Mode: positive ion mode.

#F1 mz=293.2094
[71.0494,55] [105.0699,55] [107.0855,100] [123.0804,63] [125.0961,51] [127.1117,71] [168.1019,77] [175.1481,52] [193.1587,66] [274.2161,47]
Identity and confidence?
The ion is C18H29O3+. Estimated probability 1.00. Eluted at 3.4 min.
Annotated peaks: 193.1587 C13H21O+; 175.1481 C13H19+; 127.1117 C8H15O+; 125.0961 C8H13O+; 123.0804 C8H11O+; 107.0855 C8H11+; 105.0699 C8H9+; 71.0494 C4H7O+

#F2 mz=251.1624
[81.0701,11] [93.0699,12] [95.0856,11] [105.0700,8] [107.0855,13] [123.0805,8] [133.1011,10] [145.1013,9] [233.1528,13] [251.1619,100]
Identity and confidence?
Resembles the [M+H-H2O]+ spectrum of 2-Methyl-6-methylidene-9-propan-2-yl-11-oxatricyclo[6.2.1.01,5]undecan-8-ol (C=C1CC2(O)OC3(CC2C(C)C)C(C)CCC13, m/z 219.1743); the precursor differs by +O2. 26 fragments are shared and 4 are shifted. Ion formula C15H23O3+. The scaffold is a hypothesis. Eluted at 3.5 min.
Annotated peaks: 251.1619 C15H23O3+ precursor; 233.1528 C15H21O2+ (loss of H2O); 145.1013 C11H13+; 123.0805 C8H11O+; 107.0855 C8H11+; 105.0700 C8H9+; 95.0856 C7H11+; 93.0699 C7H9+; 81.0701 C6H9+

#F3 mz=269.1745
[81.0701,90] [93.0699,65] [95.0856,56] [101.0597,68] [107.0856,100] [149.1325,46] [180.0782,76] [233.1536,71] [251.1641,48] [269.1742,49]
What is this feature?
The ion is C15H25O4+. Estimated probability 1.00. Eluted at 3.5 min.
Annotated peaks: 269.1742 C15H25O4+ precursor; 251.1641 C15H23O3+ (loss of H2O); 233.1536 C15H21O2+ (loss of 2 H2O); 180.0782 C10H12O3+•; 149.1325 C11H17+; 107.0856 C8H11+; 101.0597 C5H9O2+; 95.0856 C7H11+; 93.0699 C7H9+; 81.0701 C6H9+

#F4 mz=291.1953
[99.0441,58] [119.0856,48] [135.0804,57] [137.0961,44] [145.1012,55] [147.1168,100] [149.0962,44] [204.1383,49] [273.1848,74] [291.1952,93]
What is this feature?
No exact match. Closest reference: FA 18:2;O3 ([M+H-2H2O]+ 293.2111), shifted by -2.0157 (-H2). (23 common, 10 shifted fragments) That gives C18H27O3+. The link is tentative. Eluted at 3.2 min.
Annotated peaks: 291.1952 C18H27O3+ precursor; 273.1848 C18H25O2+ (loss of H2O); 149.0962 C10H13O+; 147.1168 C11H15+; 145.1012 C11H13+; 137.0961 C9H13O+; 135.0804 C9H11O+; 119.0856 C9H11+

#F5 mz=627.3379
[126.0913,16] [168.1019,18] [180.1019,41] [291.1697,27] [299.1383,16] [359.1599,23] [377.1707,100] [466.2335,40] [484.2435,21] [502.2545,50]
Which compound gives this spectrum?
Likely formula C33H46N4O8 ([M+H]+, ion C33H47N4O8+). Likely class: Tetrapyrroles and derivatives. Estimated probability 0.91. Eluted at 3.5 min.
Annotated peaks: 502.2545 C26H36N3O7+; 484.2435 C26H34N3O6+; 466.2335 C26H32N3O5+; 377.1707 C19H25N2O6+; 359.1599 C19H23N2O5+; 299.1383 C17H19N2O3+; 291.1697 C16H23N2O3+; 180.1019 C10H14NO2+; 168.1019 C9H14NO2+; 126.0913 C7H12NO+

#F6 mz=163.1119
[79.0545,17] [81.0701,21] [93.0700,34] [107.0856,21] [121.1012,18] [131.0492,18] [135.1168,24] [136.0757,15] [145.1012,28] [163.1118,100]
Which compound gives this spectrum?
The ion is C11H15O+. Estimated probability 1.00. Eluted at 3.0 min.
Annotated peaks: 163.1118 C11H15O+ precursor; 145.1012 C11H13+ (loss of H2O); 107.0856 C8H11+ (loss of C3H4O); 93.0700 C7H9+ (loss of C4H6O); 81.0701 C6H9+ (loss of C5H6O); 79.0545 C6H7+ (loss of C5H8O)

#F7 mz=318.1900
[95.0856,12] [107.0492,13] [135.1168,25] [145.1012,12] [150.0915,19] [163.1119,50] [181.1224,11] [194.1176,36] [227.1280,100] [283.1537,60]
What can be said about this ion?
Likely formula C15H24O6 ([M+NH4]+, ion C15H28NO6+). Estimated probability 0.94. Eluted at 3.1 min.
Annotated peaks: 283.1537 C15H23O5+ (loss of H2O + NH3); 227.1280 C12H19O4+ (loss of C3H9NO2); 181.1224 C11H17O2+; 163.1119 C11H15O+; 150.0915 C9H12NO+; 145.1012 C11H13+; 107.0492 C7H7O+; 95.0856 C7H11+

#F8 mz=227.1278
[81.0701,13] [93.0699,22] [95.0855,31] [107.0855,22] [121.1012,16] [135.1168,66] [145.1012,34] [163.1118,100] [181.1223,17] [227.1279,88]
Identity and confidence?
The ion is C12H19O4+. Estimated probability 1.00. Eluted at 3.4 min.
Annotated peaks: 227.1279 C12H19O4+ precursor; 181.1223 C11H17O2+ (loss of CH2O2); 163.1118 C11H15O+ (loss of CH2O2 + H2O); 145.1012 C11H13+ (loss of CH6O4); 107.0855 C8H11+; 95.0855 C7H11+; 93.0699 C7H9+; 81.0701 C6H9+

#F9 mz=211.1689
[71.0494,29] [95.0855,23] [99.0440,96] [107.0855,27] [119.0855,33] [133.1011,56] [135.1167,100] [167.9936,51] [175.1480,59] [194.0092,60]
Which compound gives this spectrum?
Likely formula C13H22O2 ([M+H]+, ion C13H23O2+). Estimated probability 0.93. Eluted at 3.5 min.
Annotated peaks: 175.1480 C13H19+ (loss of 2 H2O); 107.0855 C8H11+; 99.0440 C5H7O2+; 95.0855 C7H11+; 71.0494 C4H7O+

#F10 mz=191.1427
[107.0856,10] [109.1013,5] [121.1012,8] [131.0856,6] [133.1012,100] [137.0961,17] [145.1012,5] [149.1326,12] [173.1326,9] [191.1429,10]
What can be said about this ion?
The ion is C13H19O+. Estimated probability 1.00. Eluted at 3.2 min.
Annotated peaks: 191.1429 C13H19O+ precursor; 173.1326 C13H17+ (loss of H2O); 149.1326 C11H17+ (loss of C2H2O); 145.1012 C11H13+ (loss of C2H6O); 137.0961 C9H13O+ (loss of C4H6); 131.0856 C10H11+ (loss of C3H8O); 109.1013 C8H13+ (loss of C5H6O); 107.0856 C8H11+ (loss of C5H8O)

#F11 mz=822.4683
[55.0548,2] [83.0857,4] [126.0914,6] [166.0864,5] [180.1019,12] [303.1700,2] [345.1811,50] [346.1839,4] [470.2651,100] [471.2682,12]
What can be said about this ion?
No confident match or formula. Eluted at 3.1 min.

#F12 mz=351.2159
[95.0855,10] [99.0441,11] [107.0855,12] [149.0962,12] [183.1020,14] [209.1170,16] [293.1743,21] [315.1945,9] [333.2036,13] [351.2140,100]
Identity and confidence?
The ion is C20H31O5+. Estimated probability 1.00. Eluted at 3.5 min.
Annotated peaks: 351.2140 C20H31O5+ precursor; 315.1945 C20H27O3+ (loss of 2 H2O); 293.1743 C17H25O4+ (loss of C3H6O); 209.1170 C12H17O3+; 183.1020 C10H15O3+; 149.0962 C10H13O+; 107.0855 C8H11+; 99.0441 C5H7O2+; 95.0855 C7H11+

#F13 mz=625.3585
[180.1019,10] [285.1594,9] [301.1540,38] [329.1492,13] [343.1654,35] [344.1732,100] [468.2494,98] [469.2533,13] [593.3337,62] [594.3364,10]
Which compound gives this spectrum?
Likely formula C34H48N4O7 ([M+H]+, ion C34H49N4O7+). Likely class: Tetrapyrroles and derivatives. Estimated probability 0.98. Eluted at 3.2 min.
Annotated peaks: 593.3337 C33H45N4O6+ (loss of CH4O); 468.2494 C26H34N3O5+; 344.1732 C19H24N2O4+•; 343.1654 C19H23N2O4+; 329.1492 C18H21N2O4+; 301.1540 C17H21N2O3+; 285.1594 C17H21N2O2+; 180.1019 C10H14NO2+

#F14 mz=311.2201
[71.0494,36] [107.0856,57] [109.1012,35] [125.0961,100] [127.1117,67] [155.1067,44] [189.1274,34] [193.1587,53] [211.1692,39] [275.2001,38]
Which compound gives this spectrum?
The ion is C18H31O4+. Estimated probability 1.00. Eluted at 3.3 min.
Annotated peaks: 275.2001 C18H27O2+ (loss of 2 H2O); 211.1692 C13H23O2+; 193.1587 C13H21O+; 155.1067 C9H15O2+; 127.1117 C8H15O+; 125.0961 C8H13O+; 109.1012 C8H13+; 107.0856 C8H11+; 71.0494 C4H7O+

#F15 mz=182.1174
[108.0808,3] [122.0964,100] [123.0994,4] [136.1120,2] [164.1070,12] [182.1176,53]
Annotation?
The ion is C10H16NO2+. Estimated probability 1.00. Eluted at 3.5 min.
Annotated peaks: 182.1176 C10H16NO2+ precursor; 164.1070 C10H14NO+ (loss of H2O); 122.0964 C8H12N+ (loss of C2H4O2)

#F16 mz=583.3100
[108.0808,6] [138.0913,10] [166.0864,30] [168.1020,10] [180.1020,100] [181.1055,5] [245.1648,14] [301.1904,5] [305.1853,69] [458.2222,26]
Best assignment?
Not annotated. Eluted at 3.2 min.

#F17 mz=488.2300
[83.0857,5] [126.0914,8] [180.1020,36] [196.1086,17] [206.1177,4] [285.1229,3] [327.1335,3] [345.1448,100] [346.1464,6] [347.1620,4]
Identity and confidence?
Not annotated. Eluted at 3.2 min.

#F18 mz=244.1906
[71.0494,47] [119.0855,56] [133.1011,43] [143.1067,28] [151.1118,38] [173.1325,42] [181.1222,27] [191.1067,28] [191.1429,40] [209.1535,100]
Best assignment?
Likely formula C13H22O3 ([M+NH4]+, ion C13H26NO3+). Estimated probability 0.95. Eluted at 3.0 min.
Annotated peaks: 209.1535 C13H21O2+ (loss of H2O + NH3); 191.1429 C13H19O+ (loss of 2 H2O + NH3); 181.1222 C11H17O2+ (loss of C2H9NO); 173.1325 C13H17+ (loss of H9NO3); 151.1118 C10H15O+ (loss of C3H11NO2); 143.1067 C8H15O2+; 119.0855 C9H11+; 71.0494 C4H7O+

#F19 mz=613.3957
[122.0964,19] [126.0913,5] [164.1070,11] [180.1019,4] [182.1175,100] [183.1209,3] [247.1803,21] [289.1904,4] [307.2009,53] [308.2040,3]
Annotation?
No confident match or formula. Eluted at 3.5 min.

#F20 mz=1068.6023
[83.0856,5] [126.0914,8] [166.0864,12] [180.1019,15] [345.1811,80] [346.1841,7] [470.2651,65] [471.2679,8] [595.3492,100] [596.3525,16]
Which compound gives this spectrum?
No annotation. Eluted at 3.3 min.

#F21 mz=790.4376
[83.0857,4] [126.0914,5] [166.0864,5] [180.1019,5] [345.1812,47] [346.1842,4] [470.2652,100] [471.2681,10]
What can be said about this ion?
Unassigned. Eluted at 3.1 min.

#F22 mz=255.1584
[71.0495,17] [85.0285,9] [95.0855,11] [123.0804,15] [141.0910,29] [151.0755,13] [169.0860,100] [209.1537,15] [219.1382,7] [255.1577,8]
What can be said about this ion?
The ion is C14H23O4+. Estimated probability 1.00. Eluted at 3.0 min.
Annotated peaks: 255.1577 C14H23O4+ precursor; 219.1382 C14H19O2+ (loss of 2 H2O); 209.1537 C13H21O2+ (loss of CH2O2); 169.0860 C9H13O3+ (loss of C5H10O); 151.0755 C9H11O2+; 141.0910 C8H13O2+; 123.0804 C8H11O+; 95.0855 C7H11+; 85.0285 C4H5O2+; 71.0495 C4H7O+

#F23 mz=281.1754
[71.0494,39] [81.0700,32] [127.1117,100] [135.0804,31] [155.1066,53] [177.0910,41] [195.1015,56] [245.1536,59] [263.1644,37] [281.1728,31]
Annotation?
The ion is C16H25O4+. Estimated probability 0.99. Eluted at 3.3 min.
Annotated peaks: 281.1728 C16H25O4+ precursor; 263.1644 C16H23O3+ (loss of H2O); 245.1536 C16H21O2+ (loss of 2 H2O); 195.1015 C11H15O3+ (loss of C5H10O); 177.0910 C11H13O2+; 155.1066 C9H15O2+; 135.0804 C9H11O+; 127.1117 C8H15O+; 81.0700 C6H9+; 71.0494 C4H7O+

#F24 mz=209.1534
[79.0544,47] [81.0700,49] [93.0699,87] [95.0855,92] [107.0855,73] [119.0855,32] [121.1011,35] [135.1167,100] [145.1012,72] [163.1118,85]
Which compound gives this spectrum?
The ion is C13H21O2+. Estimated probability 1.00. Eluted at 3.3 min.
Annotated peaks: 163.1118 C11H15O+ (loss of C2H6O); 145.1012 C11H13+ (loss of C2H8O2); 119.0855 C9H11+ (loss of C4H10O2); 107.0855 C8H11+; 95.0855 C7H11+; 93.0699 C7H9+; 81.0700 C6H9+; 79.0544 C6H7+

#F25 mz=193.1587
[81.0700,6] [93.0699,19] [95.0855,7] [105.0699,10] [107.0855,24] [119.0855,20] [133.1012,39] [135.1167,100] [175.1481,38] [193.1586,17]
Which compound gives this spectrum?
The ion is C13H21O+. Estimated probability 1.00. Eluted at 3.5 min.
Annotated peaks: 193.1586 C13H21O+ precursor; 175.1481 C13H19+ (loss of H2O); 119.0855 C9H11+ (loss of C4H10O); 107.0855 C8H11+ (loss of C5H10O); 105.0699 C8H9+ (loss of C5H12O); 95.0855 C7H11+ (loss of C6H10O); 93.0699 C7H9+; 81.0700 C6H9+

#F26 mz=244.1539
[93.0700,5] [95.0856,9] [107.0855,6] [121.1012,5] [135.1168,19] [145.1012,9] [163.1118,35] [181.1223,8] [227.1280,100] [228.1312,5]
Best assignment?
The ion is C12H22NO4+. Estimated probability 1.00. Eluted at 3.4 min.
Annotated peaks: 227.1280 C12H19O4+ (loss of NH3); 181.1223 C11H17O2+ (loss of CH5NO2); 163.1118 C11H15O+ (loss of CH7NO3); 145.1012 C11H13+ (loss of CH9NO4); 107.0855 C8H11+; 95.0856 C7H11+; 93.0700 C7H9+

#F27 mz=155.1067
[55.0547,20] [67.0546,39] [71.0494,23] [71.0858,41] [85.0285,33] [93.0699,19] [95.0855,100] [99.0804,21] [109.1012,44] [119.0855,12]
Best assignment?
The ion is C9H15O2+. Estimated probability 1.00. Eluted at 3.4 min.
Annotated peaks: 119.0855 C9H11+ (loss of 2 H2O); 109.1012 C8H13+ (loss of CH2O2); 99.0804 C6H11O+ (loss of C3H4O); 95.0855 C7H11+ (loss of C2H4O2); 93.0699 C7H9+ (loss of C2H6O2); 85.0285 C4H5O2+ (loss of C5H10); 71.0858 C5H11+ (loss of C4H4O2); 71.0494 C4H7O+ (loss of C5H8O); 67.0546 C5H7+ (loss of C4H8O2); 55.0547 C4H7+

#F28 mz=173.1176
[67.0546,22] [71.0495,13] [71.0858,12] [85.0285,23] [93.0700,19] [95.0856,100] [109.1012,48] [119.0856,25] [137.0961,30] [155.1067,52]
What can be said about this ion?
Likely formula C9H16O3 ([M+H]+, ion C9H17O3+). Estimated probability 0.92. Eluted at 3.4 min.
Annotated peaks: 155.1067 C9H15O2+ (loss of H2O); 137.0961 C9H13O+ (loss of 2 H2O); 119.0856 C9H11+ (loss of 3 H2O); 109.1012 C8H13+ (loss of CH2O2 + H2O); 95.0856 C7H11+ (loss of C2H6O3); 93.0700 C7H9+ (loss of C2H8O3); 85.0285 C4H5O2+ (loss of C5H12O); 71.0858 C5H11+; 71.0495 C4H7O+; 67.0546 C5H7+

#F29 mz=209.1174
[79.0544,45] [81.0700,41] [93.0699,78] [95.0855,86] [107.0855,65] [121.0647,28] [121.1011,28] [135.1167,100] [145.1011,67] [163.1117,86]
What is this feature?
The ion is C12H17O3+. Estimated probability 1.00. Eluted at 3.4 min.
Annotated peaks: 163.1117 C11H15O+ (loss of CH2O2); 145.1011 C11H13+ (loss of CH2O2 + H2O); 121.0647 C8H9O+ (loss of C4H8O2); 107.0855 C8H11+; 95.0855 C7H11+; 93.0699 C7H9+; 81.0700 C6H9+; 79.0544 C6H7+

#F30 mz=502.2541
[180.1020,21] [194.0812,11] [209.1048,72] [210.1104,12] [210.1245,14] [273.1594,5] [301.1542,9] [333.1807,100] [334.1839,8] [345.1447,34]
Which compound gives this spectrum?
Unassigned. Eluted at 3.2 min.

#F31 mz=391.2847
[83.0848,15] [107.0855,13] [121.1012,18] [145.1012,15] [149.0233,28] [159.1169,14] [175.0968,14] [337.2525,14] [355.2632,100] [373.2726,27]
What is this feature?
The ion is C24H39O4+. Estimated probability 0.99. Eluted at 3.5 min.
Annotated peaks: 373.2726 C24H37O3+ (loss of H2O); 355.2632 C24H35O2+ (loss of 2 H2O); 337.2525 C24H33O+ (loss of 3 H2O); 175.0968 C8H15O4+; 159.1169 C12H15+; 149.0233 C8H5O3+; 145.1012 C11H13+; 107.0855 C8H11+; 83.0848 C6H11+

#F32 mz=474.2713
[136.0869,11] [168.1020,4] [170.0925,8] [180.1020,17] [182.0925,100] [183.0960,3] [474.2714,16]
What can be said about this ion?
Unassigned. Eluted at 3.0 min.

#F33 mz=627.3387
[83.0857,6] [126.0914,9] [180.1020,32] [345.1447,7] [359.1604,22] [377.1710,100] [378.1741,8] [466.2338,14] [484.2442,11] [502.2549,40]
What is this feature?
Likely formula C33H46N4O8 ([M+H]+, ion C33H47N4O8+). Estimated probability 0.97. Eluted at 3.1 min.
Annotated peaks: 502.2549 C26H36N3O7+; 484.2442 C26H34N3O6+; 466.2338 C26H32N3O5+; 377.1710 C19H25N2O6+; 359.1604 C19H23N2O5+; 345.1447 C18H21N2O5+; 180.1020 C10H14NO2+; 126.0914 C7H12NO+; 83.0857 C6H11+

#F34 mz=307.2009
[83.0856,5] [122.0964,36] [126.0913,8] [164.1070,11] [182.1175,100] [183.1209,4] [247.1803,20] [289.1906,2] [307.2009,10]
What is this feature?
Ion formula probably C17H27N2O3+. Estimated probability 0.51. Eluted at 3.5 min.
Annotated peaks: 307.2009 C17H27N2O3+ precursor; 247.1803 C15H23N2O+ (loss of C2H4O2); 182.1175 C10H16NO2+; 164.1070 C10H14NO+; 126.0913 C7H12NO+; 122.0964 C8H12N+; 83.0856 C6H11+

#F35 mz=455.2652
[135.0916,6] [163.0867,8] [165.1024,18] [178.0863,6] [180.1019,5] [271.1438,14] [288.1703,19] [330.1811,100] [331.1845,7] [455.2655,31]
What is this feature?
The ion is C25H35N4O4+. Estimated probability 0.91. Eluted at 3.1 min.
Annotated peaks: 455.2655 C25H35N4O4+ precursor; 330.1811 C18H24N3O3+; 288.1703 C16H22N3O2+; 271.1438 C16H19N2O2+; 180.1019 C10H14NO2+; 178.0863 C10H12NO2+; 165.1024 C9H13N2O+; 163.0867 C9H11N2O+; 135.0916 C8H11N2+

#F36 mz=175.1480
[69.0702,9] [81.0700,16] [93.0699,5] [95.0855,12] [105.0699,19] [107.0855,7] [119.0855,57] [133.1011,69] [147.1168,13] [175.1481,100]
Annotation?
The ion is C13H19+. Estimated probability 1.00. Eluted at 3.5 min.
Annotated peaks: 175.1481 C13H19+ precursor; 147.1168 C11H15+ (loss of C2H4); 119.0855 C9H11+ (loss of C4H8); 107.0855 C8H11+ (loss of C5H8); 105.0699 C8H9+ (loss of C5H10); 95.0855 C7H11+ (loss of C6H8); 93.0699 C7H9+ (loss of C6H10); 81.0700 C6H9+ (loss of C7H10); 69.0702 C5H9+

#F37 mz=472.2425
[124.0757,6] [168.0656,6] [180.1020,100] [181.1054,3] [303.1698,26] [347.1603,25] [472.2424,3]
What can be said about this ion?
Unassigned. Eluted at 3.2 min.

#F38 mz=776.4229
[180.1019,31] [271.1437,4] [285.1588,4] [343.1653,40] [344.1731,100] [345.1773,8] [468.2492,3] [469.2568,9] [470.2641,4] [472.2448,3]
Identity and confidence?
No annotation. Eluted at 3.4 min.

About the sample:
Source: Homo sapiens
Instrument: Q Exactive
Sample: method: C18 positive ESI, Q Exactive; clinical group: healthy; extract: ethanol-water (9:1); material: feces
Study: Amerindians UrbanizationGradient
